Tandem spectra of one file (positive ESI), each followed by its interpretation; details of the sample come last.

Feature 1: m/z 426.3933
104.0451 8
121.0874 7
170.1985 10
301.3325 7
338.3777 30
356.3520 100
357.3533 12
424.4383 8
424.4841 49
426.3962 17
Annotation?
Composition C26H52NO3+; not identified further. Observed at 9.5 min.
Peaks: m/z 426.3962 C26H52NO3+ (precursor) | m/z 356.3520 C22H46NO2+ | m/z 338.3777 C23H48N+

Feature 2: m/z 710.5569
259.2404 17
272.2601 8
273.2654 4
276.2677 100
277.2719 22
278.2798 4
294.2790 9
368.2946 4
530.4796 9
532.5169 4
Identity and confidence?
Composition C41H76NO8+; not identified further. Observed at 8.8 min.
Peaks: m/z 530.4796 C31H64NO5+ | m/z 368.2946 C25H38NO+ | m/z 294.2790 C19H36NO+ | m/z 276.2677 C19H34N+ | m/z 272.2601 C16H34NO2+

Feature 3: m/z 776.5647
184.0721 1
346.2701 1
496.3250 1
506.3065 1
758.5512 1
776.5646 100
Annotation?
No annotation. Observed at 9.1 min.

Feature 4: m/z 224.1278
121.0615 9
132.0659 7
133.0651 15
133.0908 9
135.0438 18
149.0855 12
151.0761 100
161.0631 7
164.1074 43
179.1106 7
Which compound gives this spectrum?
Composition C12H18NO3+; not identified further. Observed at 2.5 min.
Peaks: m/z 164.1074 C10H14NO+ | m/z 151.0761 C9H11O2+ | m/z 135.0438 C8H7O2+ | m/z 133.0651 C9H9O+ | m/z 132.0659 C5H10NO3+

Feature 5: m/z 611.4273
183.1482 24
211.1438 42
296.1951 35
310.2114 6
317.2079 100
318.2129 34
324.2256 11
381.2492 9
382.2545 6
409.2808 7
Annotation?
Composition C36H60NaO6+; not identified further. This ion alone may not settle the call. Observed at 6.2 min.
Peaks: m/z 317.2079 C18H30NaO3+

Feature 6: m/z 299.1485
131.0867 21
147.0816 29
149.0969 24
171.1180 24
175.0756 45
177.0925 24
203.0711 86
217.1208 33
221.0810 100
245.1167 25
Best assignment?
Ion formula probably C15H23O6+. This ion alone may not settle the call. Observed at 3.2 min.
Peaks: m/z 245.1167 C15H17O3+ | m/z 221.0810 C12H13O4+ | m/z 203.0711 C12H11O3+ | m/z 171.1180 C13H15+ | m/z 149.0969 C10H13O+ | m/z 147.0816 C10H11O+

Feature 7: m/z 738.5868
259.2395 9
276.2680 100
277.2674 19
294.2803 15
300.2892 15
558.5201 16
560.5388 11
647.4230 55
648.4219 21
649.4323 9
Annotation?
Composition C43H80NO8+; not identified further. Observed at 9.3 min.
Peaks: m/z 560.5388 C37H70NO2+ | m/z 300.2892 C18H38NO2+ | m/z 294.2803 C19H36NO+ | m/z 276.2680 C19H34N+

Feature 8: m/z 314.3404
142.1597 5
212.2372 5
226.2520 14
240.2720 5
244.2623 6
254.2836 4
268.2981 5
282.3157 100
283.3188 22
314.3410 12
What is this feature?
C20H44NO+; most likely C20H43NO as [M+H]+. No structure assigned. Observed at 9.8 min.
Peaks: m/z 314.3410 C20H44NO+ (precursor) | m/z 282.3157 C19H40N+ | m/z 254.2836 C17H36N+ | m/z 226.2520 C15H32N+ | m/z 212.2372 C14H30N+ | m/z 142.1597 C9H20N+

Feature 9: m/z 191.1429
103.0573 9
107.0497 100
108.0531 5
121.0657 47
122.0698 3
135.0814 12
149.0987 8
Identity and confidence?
Composition C13H19O+; not identified further. Observed at 5.2 min.
Peaks: m/z 135.0814 C9H11O+ | m/z 121.0657 C8H9O+ | m/z 107.0497 C7H7O+

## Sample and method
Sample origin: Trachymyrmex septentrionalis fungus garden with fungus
Instrument: maXis
Study design: Fungus gardens of the ant Trachymyrmex septentrionalis colonized with the fungal strain JKS1884 were deconstructed into many sub-samples and extracted for metabolomics. The design maps chemistry across fungus garden pieces, with ants, blanks and standards as controls.
Sample metadata: material: fungus garden; strain: JKS1884; method: C18 reverse phase, ESI positive, maXis Q-TOF; extract: dichloromethane-methanol 2:1
Study: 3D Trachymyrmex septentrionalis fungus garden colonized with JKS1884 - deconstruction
